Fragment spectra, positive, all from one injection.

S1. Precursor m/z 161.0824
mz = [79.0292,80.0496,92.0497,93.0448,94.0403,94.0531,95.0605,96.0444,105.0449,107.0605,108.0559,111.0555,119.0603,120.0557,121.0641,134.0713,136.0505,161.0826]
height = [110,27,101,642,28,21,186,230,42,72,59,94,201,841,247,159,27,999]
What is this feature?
The ion is C8H9N4+. Estimated probability 1.00. Eluted at 3 s.
Peaks:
79.0292 C4H3N2+ (C4H6N2 lost)
92.0497 C6H6N+ (C2H3N3 lost)
93.0448 C5H5N2+ (C3H4N2 lost)
95.0605 C5H7N2+ (C3H2N2 lost)
105.0449 C6H5N2+ (C2H4N2 lost)
107.0605 C6H7N2+ (C2H2N2 lost)
108.0559 C5H6N3+ (C3H3N lost)
119.0603 C7H7N2+ (CH2N2 lost)
120.0557 C6H6N3+ (C2H3N lost)
134.0713 C7H8N3+ (HCN lost)
161.0826 precursor

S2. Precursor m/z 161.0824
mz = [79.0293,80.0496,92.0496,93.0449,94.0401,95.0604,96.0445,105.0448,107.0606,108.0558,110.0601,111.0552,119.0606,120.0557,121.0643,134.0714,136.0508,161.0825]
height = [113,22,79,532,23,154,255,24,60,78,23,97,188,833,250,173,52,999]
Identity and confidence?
The ion is C8H9N4+. Estimated probability 0.97. Eluted at 8 s.
Peaks:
79.0293 C4H3N2+ (C4H6N2 lost)
92.0496 C6H6N+ (C2H3N3 lost)
93.0449 C5H5N2+ (C3H4N2 lost)
95.0604 C5H7N2+ (C3H2N2 lost)
107.0606 C6H7N2+ (C2H2N2 lost)
108.0558 C5H6N3+ (C3H3N lost)
119.0606 C7H7N2+ (CH2N2 lost)
120.0557 C6H6N3+ (C2H3N lost)
134.0714 C7H8N3+ (HCN lost)
161.0825 precursor

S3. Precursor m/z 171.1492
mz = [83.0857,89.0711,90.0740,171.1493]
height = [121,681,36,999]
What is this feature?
Ion C9H19N2O+, likely [M+H]+ of C9H18N2O; structure open. Estimated probability 0.91. Eluted at 13 s.
Possible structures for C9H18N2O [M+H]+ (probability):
3-Cyclohexyl-1,1-dimethylurea, CN(C)C(=O)NC1CCCCC1 8%
1-Cyclohexyl-3-ethylurea, CCNC(=O)NC1CCCCC1 4%
not listed 88%
Peaks:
83.0857 C6H11+ (C3H8N2O lost)
89.0711 C3H9N2O+ (C6H10 lost)
171.1493 precursor

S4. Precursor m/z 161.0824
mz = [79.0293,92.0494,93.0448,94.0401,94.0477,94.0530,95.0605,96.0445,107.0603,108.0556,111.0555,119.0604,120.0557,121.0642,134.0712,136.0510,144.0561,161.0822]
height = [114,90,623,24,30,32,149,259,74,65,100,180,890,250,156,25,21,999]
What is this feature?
The ion is C8H9N4+. Estimated probability 0.97. Eluted at 19 s.
Peaks:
79.0293 C4H3N2+ (C4H6N2 lost)
92.0494 C6H6N+ (C2H3N3 lost)
93.0448 C5H5N2+ (C3H4N2 lost)
95.0605 C5H7N2+ (C3H2N2 lost)
107.0603 C6H7N2+ (C2H2N2 lost)
108.0556 C5H6N3+ (C3H3N lost)
119.0604 C7H7N2+ (CH2N2 lost)
120.0557 C6H6N3+ (C2H3N lost)
134.0712 C7H8N3+ (HCN lost)
161.0822 precursor

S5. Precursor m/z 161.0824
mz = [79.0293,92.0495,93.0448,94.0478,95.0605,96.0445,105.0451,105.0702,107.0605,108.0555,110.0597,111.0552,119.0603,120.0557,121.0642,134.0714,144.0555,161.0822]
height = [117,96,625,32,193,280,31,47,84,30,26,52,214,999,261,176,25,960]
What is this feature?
The ion is C8H9N4+. Estimated probability 1.00. Eluted at 24 s.
Peaks:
79.0293 C4H3N2+ (C4H6N2 lost)
92.0495 C6H6N+ (C2H3N3 lost)
93.0448 C5H5N2+ (C3H4N2 lost)
95.0605 C5H7N2+ (C3H2N2 lost)
107.0605 C6H7N2+ (C2H2N2 lost)
119.0603 C7H7N2+ (CH2N2 lost)
120.0557 C6H6N3+ (C2H3N lost)
134.0714 C7H8N3+ (HCN lost)
161.0822 precursor

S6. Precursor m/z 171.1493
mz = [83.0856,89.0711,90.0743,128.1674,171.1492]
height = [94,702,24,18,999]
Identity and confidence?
Ion C9H19N2O+, likely [M+H]+ of C9H18N2O; structure open. Estimated probability 0.92. Eluted at 29 s.
Possible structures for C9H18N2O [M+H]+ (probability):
3-Cyclohexyl-1,1-dimethylurea, CN(C)C(=O)NC1CCCCC1 8%
1-Cyclohexyl-3-ethylurea, CCNC(=O)NC1CCCCC1 3%
not listed 89%
Peaks:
83.0856 C6H11+ (C3H8N2O lost)
89.0711 C3H9N2O+ (C6H10 lost)
171.1492 precursor

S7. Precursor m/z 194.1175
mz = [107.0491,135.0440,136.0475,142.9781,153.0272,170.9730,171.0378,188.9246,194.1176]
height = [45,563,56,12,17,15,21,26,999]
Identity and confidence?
The ion is C11H16NO2+. Estimated probability 0.99. Eluted at 30 s.
Peaks:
107.0491 C7H7O+ (C4H9NO lost)
135.0440 C8H7O2+ (C3H9N lost)
194.1176 precursor

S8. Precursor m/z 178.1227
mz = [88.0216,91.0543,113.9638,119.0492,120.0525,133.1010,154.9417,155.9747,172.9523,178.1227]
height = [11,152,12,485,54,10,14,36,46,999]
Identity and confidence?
The ion is C11H16NO+. Estimated probability 1.00. Eluted at 30 s.
Peaks:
91.0543 C7H7+ (C4H9NO lost)
119.0492 C8H7O+ (C3H9N lost)
178.1227 precursor

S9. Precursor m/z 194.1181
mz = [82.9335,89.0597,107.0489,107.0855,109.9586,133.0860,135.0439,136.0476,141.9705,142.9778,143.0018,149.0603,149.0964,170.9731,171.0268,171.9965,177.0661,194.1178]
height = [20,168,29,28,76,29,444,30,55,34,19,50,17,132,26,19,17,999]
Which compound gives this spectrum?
The ion is C11H16NO2+. Estimated probability 0.99. Eluted at 58 s.
Peaks:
107.0489 C7H7O+ (C4H9NO lost)
107.0855 C8H11+ (C3H5NO2 lost)
135.0439 C8H7O2+ (C3H9N lost)
149.0603 C9H9O2+ (C2H7N lost)
194.1178 precursor

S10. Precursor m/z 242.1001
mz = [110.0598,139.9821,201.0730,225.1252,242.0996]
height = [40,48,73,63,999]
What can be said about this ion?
Ion C9H17NNaO5+, likely [M+Na]+ of C9H17NO5; structure open. Class: Organooxygen compounds. Another ion of the same compound would help confirm this. Estimated probability 0.92. Eluted at 64 s.
Peaks:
110.0598 C6H8NO+
201.0730 C7H14NaO5+ (C2H3N lost)
242.0996 precursor

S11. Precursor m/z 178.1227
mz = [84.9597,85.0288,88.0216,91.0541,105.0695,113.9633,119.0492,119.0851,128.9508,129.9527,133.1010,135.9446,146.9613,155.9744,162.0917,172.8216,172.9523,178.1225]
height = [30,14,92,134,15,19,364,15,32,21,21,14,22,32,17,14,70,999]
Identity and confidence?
The ion is C11H16NO+. Estimated probability 1.00. Eluted at 67 s.
Peaks:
91.0541 C7H7+ (C4H9NO lost)
105.0695 C8H9+ (C3H7NO lost)
119.0492 C8H7O+ (C3H9N lost)
119.0851 C9H11+ (C2H5NO lost)
133.1010 C10H13+ (CH3NO lost)
162.0917 C10H12NO+ (CH4 lost)
178.1225 precursor

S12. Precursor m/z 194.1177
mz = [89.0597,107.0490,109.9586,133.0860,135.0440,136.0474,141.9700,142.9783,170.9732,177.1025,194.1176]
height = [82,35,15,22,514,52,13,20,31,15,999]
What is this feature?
The ion is C11H16NO2+. Estimated probability 0.99. Eluted at 68 s.
Peaks:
107.0490 C7H7O+ (C4H9NO lost)
135.0440 C8H7O2+ (C3H9N lost)
194.1176 precursor

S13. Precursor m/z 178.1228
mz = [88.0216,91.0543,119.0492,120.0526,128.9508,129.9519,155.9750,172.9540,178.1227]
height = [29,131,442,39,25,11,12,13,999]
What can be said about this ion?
The ion is C11H16NO+. Estimated probability 1.00. Eluted at 72 s.
Peaks:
91.0543 C7H7+ (C4H9NO lost)
119.0492 C8H7O+ (C3H9N lost)
178.1227 precursor

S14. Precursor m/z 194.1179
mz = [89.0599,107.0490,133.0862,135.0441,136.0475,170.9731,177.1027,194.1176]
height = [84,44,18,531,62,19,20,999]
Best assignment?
The ion is C11H16NO2+. Estimated probability 0.99. Eluted at 74 s.
Peaks:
107.0490 C7H7O+ (C4H9NO lost)
135.0441 C8H7O2+ (C3H9N lost)
194.1176 precursor

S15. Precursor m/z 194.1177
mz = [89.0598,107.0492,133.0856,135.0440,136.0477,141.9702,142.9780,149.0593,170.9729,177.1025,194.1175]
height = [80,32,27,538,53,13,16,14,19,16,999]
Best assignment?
The ion is C11H16NO2+. Estimated probability 0.99. Eluted at 79 s.
Peaks:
107.0492 C7H7O+ (C4H9NO lost)
135.0440 C8H7O2+ (C3H9N lost)
194.1175 precursor

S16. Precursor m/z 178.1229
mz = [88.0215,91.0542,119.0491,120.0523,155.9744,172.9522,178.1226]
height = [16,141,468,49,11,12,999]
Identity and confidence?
The ion is C11H16NO+. Estimated probability 1.00. Eluted at 82 s.
Peaks:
91.0542 C7H7+ (C4H9NO lost)
119.0491 C8H7O+ (C3H9N lost)
178.1226 precursor

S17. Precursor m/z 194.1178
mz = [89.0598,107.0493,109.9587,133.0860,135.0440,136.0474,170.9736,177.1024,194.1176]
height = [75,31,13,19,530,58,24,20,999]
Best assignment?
The ion is C11H16NO2+. Estimated probability 0.99. Eluted at 84 s.
Peaks:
107.0493 C7H7O+ (C4H9NO lost)
135.0440 C8H7O2+ (C3H9N lost)
194.1176 precursor

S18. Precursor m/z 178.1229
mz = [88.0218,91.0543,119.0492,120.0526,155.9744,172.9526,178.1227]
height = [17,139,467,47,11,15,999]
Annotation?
The ion is C11H16NO+. Estimated probability 1.00. Eluted at 87 s.
Peaks:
91.0543 C7H7+ (C4H9NO lost)
119.0492 C8H7O+ (C3H9N lost)
178.1227 precursor

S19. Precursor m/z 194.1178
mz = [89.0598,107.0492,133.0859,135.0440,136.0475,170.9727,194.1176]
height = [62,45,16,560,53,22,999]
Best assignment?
The ion is C11H16NO2+. Estimated probability 0.99. Eluted at 89 s.
Peaks:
107.0492 C7H7O+ (C4H9NO lost)
135.0440 C8H7O2+ (C3H9N lost)
194.1176 precursor

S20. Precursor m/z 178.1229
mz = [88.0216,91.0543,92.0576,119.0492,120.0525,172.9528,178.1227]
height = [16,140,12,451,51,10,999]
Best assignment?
The ion is C11H16NO+. Estimated probability 1.00. Eluted at 93 s.
Peaks:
91.0543 C7H7+ (C4H9NO lost)
119.0492 C8H7O+ (C3H9N lost)
178.1227 precursor

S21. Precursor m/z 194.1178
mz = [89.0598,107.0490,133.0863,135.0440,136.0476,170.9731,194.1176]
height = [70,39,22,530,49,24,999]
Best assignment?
The ion is C11H16NO2+. Estimated probability 0.99. Eluted at 94 s.
Peaks:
107.0490 C7H7O+ (C4H9NO lost)
135.0440 C8H7O2+ (C3H9N lost)
194.1176 precursor

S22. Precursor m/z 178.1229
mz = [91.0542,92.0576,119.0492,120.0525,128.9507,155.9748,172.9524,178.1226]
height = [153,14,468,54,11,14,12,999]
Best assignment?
The ion is C11H16NO+. Estimated probability 1.00. Eluted at 98 s.
Peaks:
91.0542 C7H7+ (C4H9NO lost)
119.0492 C8H7O+ (C3H9N lost)
178.1226 precursor

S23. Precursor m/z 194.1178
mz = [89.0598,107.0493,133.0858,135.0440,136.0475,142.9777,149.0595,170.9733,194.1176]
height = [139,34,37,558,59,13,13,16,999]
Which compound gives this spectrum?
The ion is C11H16NO2+. Estimated probability 0.99. Eluted at 100 s.
Peaks:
107.0493 C7H7O+ (C4H9NO lost)
135.0440 C8H7O2+ (C3H9N lost)
194.1176 precursor

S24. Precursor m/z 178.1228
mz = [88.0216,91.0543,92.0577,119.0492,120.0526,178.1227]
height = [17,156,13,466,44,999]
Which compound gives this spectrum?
The ion is C11H16NO+. Estimated probability 1.00. Eluted at 103 s.
Peaks:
91.0543 C7H7+ (C4H9NO lost)
119.0492 C8H7O+ (C3H9N lost)
178.1227 precursor

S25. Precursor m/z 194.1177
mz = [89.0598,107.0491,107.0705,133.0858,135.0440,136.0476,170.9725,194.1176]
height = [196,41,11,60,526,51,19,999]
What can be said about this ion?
The ion is C11H16NO2+. Estimated probability 0.99. Eluted at 105 s.
Peaks:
107.0491 C7H7O+ (C4H9NO lost)
135.0440 C8H7O2+ (C3H9N lost)
194.1176 precursor

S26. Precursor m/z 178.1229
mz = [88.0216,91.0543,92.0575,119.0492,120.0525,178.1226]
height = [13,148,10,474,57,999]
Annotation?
The ion is C11H16NO+. Estimated probability 1.00. Eluted at 108 s.
Peaks:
91.0543 C7H7+ (C4H9NO lost)
119.0492 C8H7O+ (C3H9N lost)
178.1226 precursor

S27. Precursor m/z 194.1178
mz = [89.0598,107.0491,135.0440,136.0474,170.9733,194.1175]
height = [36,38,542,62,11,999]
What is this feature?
The ion is C11H16NO2+. Estimated probability 0.99. Eluted at 110 s.
Peaks:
107.0491 C7H7O+ (C4H9NO lost)
135.0440 C8H7O2+ (C3H9N lost)
194.1175 precursor

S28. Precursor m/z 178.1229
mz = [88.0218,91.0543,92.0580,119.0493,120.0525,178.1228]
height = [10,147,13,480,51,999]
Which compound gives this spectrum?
The ion is C11H16NO+. Estimated probability 1.00. Eluted at 113 s.
Peaks:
91.0543 C7H7+ (C4H9NO lost)
119.0493 C8H7O+ (C3H9N lost)
178.1228 precursor

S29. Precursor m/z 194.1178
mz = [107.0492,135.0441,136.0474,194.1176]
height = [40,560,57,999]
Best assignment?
The ion is C11H16NO2+. Estimated probability 0.99. Eluted at 115 s.
Peaks:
107.0492 C7H7O+ (C4H9NO lost)
135.0441 C8H7O2+ (C3H9N lost)
194.1176 precursor

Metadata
Source given for the study: environmental samples
Instrument: Q Exactive
Preparation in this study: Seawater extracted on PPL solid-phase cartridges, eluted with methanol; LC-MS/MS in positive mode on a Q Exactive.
Material: seawater dissolved organic matter
Method: positive mode
Extract: PPL solid-phase extraction
Study: Marine DOM Hawaii K-Bay Survey
